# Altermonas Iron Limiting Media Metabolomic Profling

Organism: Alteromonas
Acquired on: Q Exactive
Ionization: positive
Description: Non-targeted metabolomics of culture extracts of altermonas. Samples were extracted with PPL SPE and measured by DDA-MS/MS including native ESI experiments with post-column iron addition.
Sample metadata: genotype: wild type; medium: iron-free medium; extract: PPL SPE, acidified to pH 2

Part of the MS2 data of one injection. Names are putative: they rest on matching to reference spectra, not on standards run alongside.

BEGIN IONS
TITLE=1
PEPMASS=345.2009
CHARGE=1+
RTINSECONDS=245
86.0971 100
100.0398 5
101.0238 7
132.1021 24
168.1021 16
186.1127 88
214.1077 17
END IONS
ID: Ion C16H29N2O6+, likely [M+H]+ of C16H28N2O6; structure open. Class: Carboxylic acids and derivatives. (p = 0.99).
Peak formulas, by exact mass: 214.1077: C10H16NO4+; 186.1127: C9H16NO3+; 168.1021: C9H14NO2+; 132.1021: C6H14NO2+; 101.0238: C4H5O3+; 100.0398: C4H6NO2+; 86.0971: C5H12N+

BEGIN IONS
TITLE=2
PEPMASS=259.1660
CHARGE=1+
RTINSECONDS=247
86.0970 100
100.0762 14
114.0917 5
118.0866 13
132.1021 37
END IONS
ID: Ion C12H23N2O4+, likely [M+H]+ of C12H22N2O4; structure open. (p = 0.98).
Peak formulas, by exact mass: 132.1021: C6H14NO2+; 118.0866: C5H12NO2+; 114.0917: C6H12NO+; 100.0762: C5H10NO+; 86.0970: C5H12N+

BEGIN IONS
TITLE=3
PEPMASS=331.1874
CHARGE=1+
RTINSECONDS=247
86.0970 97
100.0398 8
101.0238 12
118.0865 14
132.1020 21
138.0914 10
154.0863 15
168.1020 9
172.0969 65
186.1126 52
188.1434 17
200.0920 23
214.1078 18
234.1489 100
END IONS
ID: Ion C15H27N2O6+, likely [M+H]+ of C15H26N2O6; structure open. Class: Carboxylic acids and derivatives. (p = 0.98).
Peak formulas, by exact mass: 234.1489: C14H20NO2+ (loss of CH7NO4); 214.1078: C10H16NO4+; 200.0920: C9H14NO4+; 188.1434: C13H18N+; 186.1126: C9H16NO3+; 172.0969: C8H14NO3+; 168.1020: C9H14NO2+; 154.0863: C8H12NO2+; 138.0914: C8H12NO+; 132.1020: C6H14NO2+; 118.0865: C5H12NO2+; 101.0238: C4H5O3+; 100.0398: C4H6NO2+; 86.0970: C5H12N+
Ranked candidates for C15H26N2O6 [M+H]+: CCC(C)C(NC(=O)C(NC(=O)CCC(=O)O)C(C)C)C(=O)O (in silico) (0.06); CC(C)CC(NC(=O)C(NC(=O)CCC(=O)O)C(C)C)C(=O)O (in silico) (0.04); not listed (0.90)

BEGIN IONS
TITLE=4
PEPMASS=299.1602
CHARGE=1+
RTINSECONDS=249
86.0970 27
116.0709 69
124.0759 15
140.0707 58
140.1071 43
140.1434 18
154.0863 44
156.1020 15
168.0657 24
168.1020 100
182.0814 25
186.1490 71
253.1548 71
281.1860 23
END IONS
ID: Ion C14H23N2O5+, likely [M+H]+ of C14H22N2O5; structure open. (p = 0.93).
Peak formulas, by exact mass: 253.1548: C13H21N2O3+ (loss of CH2O2); 186.1490: C10H20NO2+; 182.0814: C9H12NO3+; 168.1020: C9H14NO2+; 168.0657: C8H10NO3+; 156.1020: C8H14NO2+; 154.0863: C8H12NO2+; 140.1434: C9H18N+; 140.1071: C8H14NO+; 140.0707: C7H10NO2+; 124.0759: C7H10NO+; 116.0709: C5H10NO2+; 86.0970: C5H12N+

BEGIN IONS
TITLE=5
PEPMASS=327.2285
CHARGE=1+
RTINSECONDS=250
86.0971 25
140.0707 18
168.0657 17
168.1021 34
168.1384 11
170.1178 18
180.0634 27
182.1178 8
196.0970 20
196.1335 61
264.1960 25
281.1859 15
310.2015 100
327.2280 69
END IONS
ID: Ion C17H31N2O4+, likely [M+H]+ of C17H30N2O4; structure open. Class: Carboxylic acids and derivatives. (p = 0.85).
Peak formulas, by exact mass: 327.2280: C17H31N2O4+ precursor; 310.2015: C17H28NO4+ (loss of NH3); 281.1859: C15H25N2O3+ (loss of C2H6O); 264.1960: C16H26NO2+ (loss of CH5NO2); 196.1335: C11H18NO2+; 196.0970: C10H14NO3+; 182.1178: C10H16NO2+; 170.1178: C9H16NO2+; 168.1384: C10H18NO+; 168.1021: C9H14NO2+; 168.0657: C8H10NO3+; 140.0707: C7H10NO2+; 86.0971: C5H12N+

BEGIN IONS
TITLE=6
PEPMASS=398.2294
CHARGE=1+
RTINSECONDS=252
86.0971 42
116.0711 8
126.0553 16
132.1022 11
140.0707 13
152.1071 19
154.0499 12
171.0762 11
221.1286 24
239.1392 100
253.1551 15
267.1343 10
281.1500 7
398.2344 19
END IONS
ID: Ion C19H32N3O6+, likely [M+H]+ of C19H31N3O6; structure open. Class: Carboxylic acids and derivatives. (p = 0.93).
Peak formulas, by exact mass: 281.1500: C14H21N2O4+; 267.1343: C13H19N2O4+; 253.1551: C13H21N2O3+; 239.1392: C12H19N2O3+; 221.1286: C12H17N2O2+; 171.0762: C7H11N2O3+; 154.0499: C7H8NO3+; 152.1071: C9H14NO+; 140.0707: C7H10NO2+; 132.1022: C6H14NO2+; 126.0553: C6H8NO2+; 116.0711: C5H10NO2+; 86.0971: C5H12N+

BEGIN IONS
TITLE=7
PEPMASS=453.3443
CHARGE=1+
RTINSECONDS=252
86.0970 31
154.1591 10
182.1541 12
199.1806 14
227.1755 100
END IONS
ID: Composition C24H45N4O4+; not identified further. (p = 0.99).
Peak formulas, by exact mass: 227.1755: C12H23N2O2+; 199.1806: C11H23N2O+; 182.1541: C11H20NO+; 154.1591: C10H20N+; 86.0970: C5H12N+

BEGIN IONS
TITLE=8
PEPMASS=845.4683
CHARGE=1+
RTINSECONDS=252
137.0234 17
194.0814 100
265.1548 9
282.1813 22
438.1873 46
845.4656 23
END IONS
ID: Not annotated.

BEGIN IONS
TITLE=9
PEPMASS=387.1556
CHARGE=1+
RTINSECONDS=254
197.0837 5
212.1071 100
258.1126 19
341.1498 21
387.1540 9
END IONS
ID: Ion C20H23N2O6+, likely [M+H]+ of C20H22N2O6; structure open. (p = 0.79).
Peak formulas, by exact mass: 387.1540: C20H23N2O6+ precursor; 341.1498: C19H21N2O4+ (loss of CH2O2); 258.1126: C15H16NO3+; 212.1071: C14H14NO+
Ranked candidates for C20H22N2O6 [M+H]+: Cc1ccc(C(=O)c2ccc(CC(=O)NC(CCC(=O)O)C(=O)O)n2C)cc1 (0.45); not listed (0.55)

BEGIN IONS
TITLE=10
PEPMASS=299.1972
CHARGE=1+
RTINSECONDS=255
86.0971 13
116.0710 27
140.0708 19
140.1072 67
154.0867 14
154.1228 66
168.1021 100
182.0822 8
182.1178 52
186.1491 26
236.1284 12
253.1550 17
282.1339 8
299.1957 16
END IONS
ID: Ion C15H27N2O4+, likely [M+H]+ of C15H26N2O4; structure open. Class: Carboxylic acids and derivatives. (p = 0.97).
Peak formulas, by exact mass: 299.1957: C15H27N2O4+ precursor; 253.1550: C13H21N2O3+ (loss of C2H6O); 236.1284: C13H18NO3+ (loss of C2H9NO); 186.1491: C10H20NO2+; 182.1178: C10H16NO2+; 182.0822: C9H12NO3+; 168.1021: C9H14NO2+; 154.1228: C9H16NO+; 154.0867: C8H12NO2+; 140.1072: C8H14NO+; 140.0708: C7H10NO2+; 116.0710: C5H10NO2+; 86.0971: C5H12N+

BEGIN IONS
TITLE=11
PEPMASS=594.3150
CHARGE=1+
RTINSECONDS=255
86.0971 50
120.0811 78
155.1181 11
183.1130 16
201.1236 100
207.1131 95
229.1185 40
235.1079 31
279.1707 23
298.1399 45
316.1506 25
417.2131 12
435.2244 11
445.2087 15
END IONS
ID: Ion C28H44N5O9+, likely [M+H]+ of C28H43N5O9; structure open. Class: Polypeptides. (p = 0.97).
Peak formulas, by exact mass: 445.2087: C22H29N4O6+; 435.2244: C21H31N4O6+; 316.1506: C13H22N3O6+; 298.1399: C13H20N3O5+; 279.1707: C15H23N2O3+; 235.1079: C12H15N2O3+; 229.1185: C10H17N2O4+; 207.1131: C11H15N2O2+; 201.1236: C9H17N2O3+; 183.1130: C9H15N2O2+; 155.1181: C8H15N2O+; 120.0811: C8H10N+; 86.0971: C5H12N+

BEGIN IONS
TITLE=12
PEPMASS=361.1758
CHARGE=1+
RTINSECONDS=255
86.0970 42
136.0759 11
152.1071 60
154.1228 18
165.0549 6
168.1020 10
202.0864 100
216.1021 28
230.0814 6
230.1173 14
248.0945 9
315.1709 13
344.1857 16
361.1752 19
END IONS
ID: Ion formula probably C19H25N2O5+. (p = 0.65).
Peak formulas, by exact mass: 361.1752: C19H25N2O5+ precursor; 315.1709: C18H23N2O3+ (loss of CH2O2); 230.1173: C14H16NO2+; 230.0814: C13H12NO3+; 216.1021: C13H14NO2+; 202.0864: C12H12NO2+; 168.1020: C9H14NO2+; 165.0549: C9H9O3+; 154.1228: C9H16NO+; 152.1071: C9H14NO+; 136.0759: C8H10NO+; 86.0970: C5H12N+

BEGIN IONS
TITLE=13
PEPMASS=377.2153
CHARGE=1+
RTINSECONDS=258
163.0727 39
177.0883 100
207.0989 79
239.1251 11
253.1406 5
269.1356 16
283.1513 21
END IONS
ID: [M+H]+ of C14H28N6O6; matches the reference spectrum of COCN(CO)c1nc(N(COC)COC)nc(N(COC)COC)n1.
Peak formulas, by exact mass: 283.1513: C11H19N6O3+ (loss of C3H10O3); 253.1406: C9H21N2O6+; 239.1251: C8H19N2O6+; 207.0989: C8H11N6O+; 177.0883: C7H9N6+; 163.0727: C6H7N6+

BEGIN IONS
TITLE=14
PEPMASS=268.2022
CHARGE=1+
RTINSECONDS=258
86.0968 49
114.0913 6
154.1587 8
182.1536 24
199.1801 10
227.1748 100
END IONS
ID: Composition C14H26N3O2+; not identified further. Another ion of the same compound would help confirm this. (p = 0.96).
Peak formulas, by exact mass: 227.1748: C12H23N2O2+ (loss of C2H3N); 199.1801: C11H23N2O+ (loss of C3H3NO); 182.1536: C11H20NO+ (loss of C3H6N2O); 154.1587: C10H20N+; 114.0913: C6H12NO+; 86.0968: C5H12N+

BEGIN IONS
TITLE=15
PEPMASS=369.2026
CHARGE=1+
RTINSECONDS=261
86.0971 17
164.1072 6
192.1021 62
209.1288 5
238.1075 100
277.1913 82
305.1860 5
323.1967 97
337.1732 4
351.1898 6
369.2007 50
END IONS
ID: Ion C18H29N2O6+, likely [M+H]+ of C18H28N2O6; structure open. Class: Carboxylic acids and derivatives. (p = 1.00).
Peak formulas, by exact mass: 369.2007: C18H29N2O6+ precursor; 323.1967: C17H27N2O4+ (loss of CH2O2); 305.1860: C17H25N2O3+ (loss of CH2O2 + H2O); 277.1913: C16H25N2O2+ (loss of C2H4O4); 238.1075: C12H16NO4+; 209.1288: C11H17N2O2+; 192.1021: C11H14NO2+; 164.1072: C10H14NO+; 86.0971: C5H12N+

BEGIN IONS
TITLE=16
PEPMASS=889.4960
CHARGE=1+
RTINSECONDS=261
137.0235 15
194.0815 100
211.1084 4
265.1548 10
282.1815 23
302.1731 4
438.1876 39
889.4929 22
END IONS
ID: No confident match or formula.

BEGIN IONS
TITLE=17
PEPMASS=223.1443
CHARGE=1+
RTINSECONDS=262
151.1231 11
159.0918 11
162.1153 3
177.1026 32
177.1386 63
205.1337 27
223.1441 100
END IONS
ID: Composition C12H19N2O2+; not identified further. (p = 1.00).
Peak formulas, by exact mass: 223.1441: C12H19N2O2+ precursor; 205.1337: C12H17N2O+ (loss of H2O); 177.1386: C11H17N2+ (loss of CH2O2); 177.1026: C10H13N2O+ (loss of C2H6O); 159.0918: C10H11N2+ (loss of C2H8O2); 151.1231: C9H15N2+ (loss of C3H4O2)

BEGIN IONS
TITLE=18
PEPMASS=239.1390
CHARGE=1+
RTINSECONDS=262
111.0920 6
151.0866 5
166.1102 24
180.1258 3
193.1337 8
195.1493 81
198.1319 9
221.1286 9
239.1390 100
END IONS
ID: Ion formula probably C12H19N2O3+. (p = 0.68).
Peak formulas, by exact mass: 239.1390: C12H19N2O3+ precursor; 221.1286: C12H17N2O2+ (loss of H2O); 195.1493: C11H19N2O+ (loss of CO2); 193.1337: C11H17N2O+ (loss of CH2O2); 166.1102: C9H14N2O+•; 151.0866: C8H11N2O+ (loss of C4H8O2); 111.0920: C6H11N2+

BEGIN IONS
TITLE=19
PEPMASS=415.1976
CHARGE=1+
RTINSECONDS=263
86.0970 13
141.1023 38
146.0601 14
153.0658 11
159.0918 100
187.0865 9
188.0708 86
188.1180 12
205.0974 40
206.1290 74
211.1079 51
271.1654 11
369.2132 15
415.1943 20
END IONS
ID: Ion C21H27N4O5+, likely [M+H]+ of C21H26N4O5; structure open. (p = 0.92).
Peak formulas, by exact mass: 415.1943: C21H27N4O5+ precursor; 271.1654: C13H23N2O4+; 211.1079: C10H15N2O3+; 206.1290: C11H16N3O+; 205.0974: C11H13N2O2+; 188.1180: C11H14N3+; 188.0708: C11H10NO2+; 187.0865: C11H11N2O+; 159.0918: C10H11N2+; 153.0658: C7H9N2O2+; 146.0601: C9H8NO+; 141.1023: C7H13N2O+; 86.0970: C5H12N+
Ranked candidates for C21H26N4O5 [M+H]+: CC(C)CC1NC(=O)C(CC(=O)NC(Cc2c[nH]c3ccccc23)C(=O)O)NC1=O (in silico) (0.13); not listed (0.87)

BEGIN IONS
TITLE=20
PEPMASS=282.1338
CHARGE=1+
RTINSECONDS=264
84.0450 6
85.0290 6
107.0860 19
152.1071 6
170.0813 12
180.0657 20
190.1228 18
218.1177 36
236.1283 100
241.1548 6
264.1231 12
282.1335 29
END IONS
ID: Ion C14H20NO5+, likely [M+H]+ of C14H19NO5; structure open. Class: Carboxylic acids and derivatives. (p = 0.76).
Peak formulas, by exact mass: 282.1335: C14H20NO5+ precursor; 264.1231: C14H18NO4+ (loss of H2O); 236.1283: C13H18NO3+ (loss of CH2O2); 218.1177: C13H16NO2+ (loss of CH2O2 + H2O); 190.1228: C12H16NO+ (loss of C2H4O4); 180.0657: C9H10NO3+; 170.0813: C8H12NO3+; 152.1071: C9H14NO+; 107.0860: C8H11+; 85.0290: C4H5O2+; 84.0450: C4H6NO+

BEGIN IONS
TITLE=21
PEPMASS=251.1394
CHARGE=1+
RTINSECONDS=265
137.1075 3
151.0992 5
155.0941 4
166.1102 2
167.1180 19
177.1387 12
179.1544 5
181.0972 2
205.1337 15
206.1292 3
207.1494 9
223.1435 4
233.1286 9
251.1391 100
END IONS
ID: Ion C13H19N2O3+, likely [M+H]+ of C13H18N2O3; structure open. (p = 0.82).
Peak formulas, by exact mass: 251.1391: C13H19N2O3+ precursor; 233.1286: C13H17N2O2+ (loss of H2O); 223.1435: C12H19N2O2+ (loss of CO); 207.1494: C12H19N2O+ (loss of CO2); 205.1337: C12H17N2O+ (loss of CH2O2); 181.0972: C9H13N2O2+ (loss of C4H6O); 179.1544: C11H19N2+ (loss of C2O3); 177.1387: C11H17N2+ (loss of C2H2O3); 167.1180: C9H15N2O+ (loss of C4H4O2); 166.1102: C9H14N2O+•; 151.0992: C9H13NO+•; 137.1075: C8H13N2+

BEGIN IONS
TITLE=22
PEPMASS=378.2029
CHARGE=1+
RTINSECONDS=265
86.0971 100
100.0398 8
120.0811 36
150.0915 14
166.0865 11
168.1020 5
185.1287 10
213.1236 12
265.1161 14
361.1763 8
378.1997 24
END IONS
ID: Ion C19H28N3O5+, likely [M+H]+ of C19H27N3O5; structure open. (p = 0.99).
Peak formulas, by exact mass: 378.1997: C19H28N3O5+ precursor; 361.1763: C19H25N2O5+ (loss of NH3); 213.1236: C10H17N2O3+; 185.1287: C9H17N2O2+; 168.1020: C9H14NO2+; 166.0865: C9H12NO2+; 150.0915: C9H12NO+; 120.0811: C8H10N+; 100.0398: C4H6NO2+; 86.0971: C5H12N+

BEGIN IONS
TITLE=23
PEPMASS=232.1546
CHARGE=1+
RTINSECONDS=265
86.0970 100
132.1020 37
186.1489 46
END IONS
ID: Composition C11H22NO4+; not identified further. Class: Carboxylic acids and derivatives. (p = 1.00).
Peak formulas, by exact mass: 186.1489: C10H20NO2+ (loss of CH2O2); 132.1020: C6H14NO2+; 86.0970: C5H12N+

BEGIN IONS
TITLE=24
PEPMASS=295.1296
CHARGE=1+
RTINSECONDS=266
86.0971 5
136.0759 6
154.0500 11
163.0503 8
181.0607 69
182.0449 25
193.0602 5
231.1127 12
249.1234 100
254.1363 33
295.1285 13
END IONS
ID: Ion C14H19N2O5+, likely [M+H]+ of C14H18N2O5; structure open. Class: Carboxylic acids and derivatives. (p = 1.00).
Peak formulas, by exact mass: 295.1285: C14H19N2O5+ precursor; 249.1234: C13H17N2O3+ (loss of CH2O2); 231.1127: C13H15N2O2+ (loss of CH2O2 + H2O); 193.0602: C9H9N2O3+; 182.0449: C8H8NO4+; 181.0607: C8H9N2O3+; 163.0503: C8H7N2O2+; 154.0500: C7H8NO3+; 136.0759: C8H10NO+; 86.0971: C5H12N+

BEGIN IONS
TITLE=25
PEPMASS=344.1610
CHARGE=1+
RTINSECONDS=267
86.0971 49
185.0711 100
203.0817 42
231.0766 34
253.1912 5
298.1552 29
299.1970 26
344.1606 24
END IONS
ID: Ion C18H22N3O4+, likely [M+H]+ of C18H21N3O4; structure open. (p = 0.78).
Peak formulas, by exact mass: 344.1606: C18H22N3O4+ precursor; 298.1552: C17H20N3O2+ (loss of CH2O2); 231.0766: C12H11N2O3+; 203.0817: C11H11N2O2+; 185.0711: C11H9N2O+; 86.0971: C5H12N+

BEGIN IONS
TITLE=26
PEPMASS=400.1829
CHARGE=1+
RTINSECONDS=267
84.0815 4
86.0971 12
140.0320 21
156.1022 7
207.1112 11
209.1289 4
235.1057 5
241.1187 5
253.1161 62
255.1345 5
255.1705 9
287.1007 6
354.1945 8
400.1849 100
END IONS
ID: Ion C19H27N3NaO5+, likely [M+Na]+ of C19H27N3O5; structure open. (p = 0.93).
Peak formulas, by exact mass: 400.1849: C19H27N3NaO5+ precursor; 287.1007: C13H16N2NaO4+; 255.1705: C13H23N2O3+; 255.1345: C12H19N2O4+; 253.1161: C10H18N2NaO4+; 241.1187: C11H17N2O4+; 235.1057: C10H16N2NaO3+; 209.1289: C11H17N2O2+; 207.1112: C9H16N2NaO2+; 156.1022: C8H14NO2+; 140.0320: C4H7NNaO3+; 86.0971: C5H12N+; 84.0815: C5H10N+

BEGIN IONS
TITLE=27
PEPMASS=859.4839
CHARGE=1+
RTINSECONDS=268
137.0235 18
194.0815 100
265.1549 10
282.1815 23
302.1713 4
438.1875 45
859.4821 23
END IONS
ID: Unassigned.

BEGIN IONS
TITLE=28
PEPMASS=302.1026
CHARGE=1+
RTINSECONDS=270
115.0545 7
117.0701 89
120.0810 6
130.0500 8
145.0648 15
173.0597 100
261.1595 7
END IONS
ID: Composition C16H16NO5+; not identified further. (p = 0.94).
Peak formulas, by exact mass: 173.0597: C11H9O2+; 145.0648: C10H9O+; 130.0500: C5H8NO3+; 120.0810: C8H10N+; 117.0701: C9H9+; 115.0545: C9H7+

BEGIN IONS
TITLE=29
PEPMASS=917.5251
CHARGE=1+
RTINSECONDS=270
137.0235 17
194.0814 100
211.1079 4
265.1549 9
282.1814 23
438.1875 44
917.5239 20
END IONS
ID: No confident match or formula.

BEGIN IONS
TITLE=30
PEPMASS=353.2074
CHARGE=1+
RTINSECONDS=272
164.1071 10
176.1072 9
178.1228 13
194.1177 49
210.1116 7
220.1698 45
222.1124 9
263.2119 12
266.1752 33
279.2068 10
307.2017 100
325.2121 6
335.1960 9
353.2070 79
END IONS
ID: Ion C18H29N2O5+, likely [M+H]+ of C18H28N2O5; structure open. Class: Carboxylic acids and derivatives. (p = 0.93).
Peak formulas, by exact mass: 353.2070: C18H29N2O5+ precursor; 335.1960: C18H27N2O4+ (loss of H2O); 325.2121: C17H29N2O4+ (loss of CO); 307.2017: C17H27N2O3+ (loss of CH2O2); 279.2068: C16H27N2O2+ (loss of C2H2O3); 266.1752: C15H24NO3+ (loss of C3H5NO2); 263.2119: C16H27N2O+ (loss of C2H2O4); 222.1124: C12H16NO3+; 220.1698: C14H22NO+; 194.1177: C11H16NO2+; 178.1228: C11H16NO+; 176.1072: C11H14NO+; 164.1071: C10H14NO+

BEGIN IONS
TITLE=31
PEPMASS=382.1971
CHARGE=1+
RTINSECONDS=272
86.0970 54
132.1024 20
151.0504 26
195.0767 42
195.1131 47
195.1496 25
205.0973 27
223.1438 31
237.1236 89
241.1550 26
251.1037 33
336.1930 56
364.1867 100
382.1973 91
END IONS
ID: Ion formula probably C18H28N3O6+. (p = 0.83).
Peak formulas, by exact mass: 382.1973: C18H28N3O6+ precursor; 364.1867: C18H26N3O5+ (loss of H2O); 336.1930: C17H26N3O4+ (loss of CH2O2); 251.1037: C12H15N2O4+; 241.1550: C12H21N2O3+; 237.1236: C12H17N2O3+; 223.1438: C12H19N2O2+; 205.0973: C11H13N2O2+; 195.1496: C11H19N2O+; 195.1131: C10H15N2O2+; 195.0767: C9H11N2O3+; 151.0504: C7H7N2O2+; 132.1024: C6H14NO2+; 86.0970: C5H12N+

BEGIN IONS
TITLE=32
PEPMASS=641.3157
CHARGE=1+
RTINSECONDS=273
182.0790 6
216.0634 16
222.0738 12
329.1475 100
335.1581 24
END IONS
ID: Unknown.

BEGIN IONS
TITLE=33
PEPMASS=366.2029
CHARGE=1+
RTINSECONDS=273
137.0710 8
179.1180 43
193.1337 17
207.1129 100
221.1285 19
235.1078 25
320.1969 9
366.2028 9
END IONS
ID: Ion formula probably C18H28N3O5+. (p = 0.51).
Peak formulas, by exact mass: 366.2028: C18H28N3O5+ precursor; 320.1969: C17H26N3O3+ (loss of CH2O2); 235.1078: C12H15N2O3+; 221.1285: C12H17N2O2+; 207.1129: C11H15N2O2+; 193.1337: C11H17N2O+; 179.1180: C10H15N2O+; 137.0710: C7H9N2O+
